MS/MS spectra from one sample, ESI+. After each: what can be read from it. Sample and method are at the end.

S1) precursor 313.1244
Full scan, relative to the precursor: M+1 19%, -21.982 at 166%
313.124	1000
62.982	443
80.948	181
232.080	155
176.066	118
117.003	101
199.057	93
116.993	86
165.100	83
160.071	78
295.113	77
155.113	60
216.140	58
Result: No confident match or formula. Elutes at 8.5 min. Collision energy 50.

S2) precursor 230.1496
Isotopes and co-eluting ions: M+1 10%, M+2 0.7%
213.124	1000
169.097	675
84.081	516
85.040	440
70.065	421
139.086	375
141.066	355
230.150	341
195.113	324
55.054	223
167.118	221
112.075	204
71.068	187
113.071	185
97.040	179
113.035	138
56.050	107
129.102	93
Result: Ion C10H20N3O3+, likely [M+H]+ of C10H19N3O3; structure open. Elutes at 8.4 min. Collision energy 50.
Candidates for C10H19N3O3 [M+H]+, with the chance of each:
CC(O)C1NC(=O)C(CCCCN)NC1=O (in silico) 0.13
something else 0.87

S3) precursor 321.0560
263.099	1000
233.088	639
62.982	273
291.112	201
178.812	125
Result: No annotation. Elutes at 8.5 min. Collision energy 50.

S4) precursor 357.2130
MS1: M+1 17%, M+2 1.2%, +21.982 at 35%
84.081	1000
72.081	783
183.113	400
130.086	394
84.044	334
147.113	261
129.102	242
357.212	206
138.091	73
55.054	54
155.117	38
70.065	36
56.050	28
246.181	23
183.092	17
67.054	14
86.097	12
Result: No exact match. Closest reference: PyroGlu-Pro-Lys, NCCCCC(NC(=O)C1CCCN1C(=O)C1CCC(=O)N1)C(=O)O ([M+H]+ 355.1976), shifted by +2.0157 (+H2). Likely C16H28N4O5, observed as [M+H]+. Reads as two more hydrogens (a reduced form). The formula is firmer than the structure. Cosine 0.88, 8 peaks. Elutes at 8.5 min. Collision energy 50.

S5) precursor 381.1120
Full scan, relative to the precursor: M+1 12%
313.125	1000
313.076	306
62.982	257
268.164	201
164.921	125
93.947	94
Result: Not annotated. Elutes at 8.5 min. Collision energy 50.

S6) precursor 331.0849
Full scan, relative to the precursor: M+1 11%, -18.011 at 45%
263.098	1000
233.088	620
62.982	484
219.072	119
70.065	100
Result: No annotation. Elutes at 8.5 min. Collision energy 50.

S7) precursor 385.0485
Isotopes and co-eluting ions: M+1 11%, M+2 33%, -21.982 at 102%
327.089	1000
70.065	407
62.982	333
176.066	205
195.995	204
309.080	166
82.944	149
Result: No confident match or formula. Elutes at 8.5 min. Collision energy 50.

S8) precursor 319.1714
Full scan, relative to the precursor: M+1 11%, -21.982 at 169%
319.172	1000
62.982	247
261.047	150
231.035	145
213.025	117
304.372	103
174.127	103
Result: Unassigned. Elutes at 8.5 min. Collision energy 50.

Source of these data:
Acquired on: Thermo Orbitrap Exploris 240
Run type: pooled QC
Sample metadata: material: Bacterial cells
Title: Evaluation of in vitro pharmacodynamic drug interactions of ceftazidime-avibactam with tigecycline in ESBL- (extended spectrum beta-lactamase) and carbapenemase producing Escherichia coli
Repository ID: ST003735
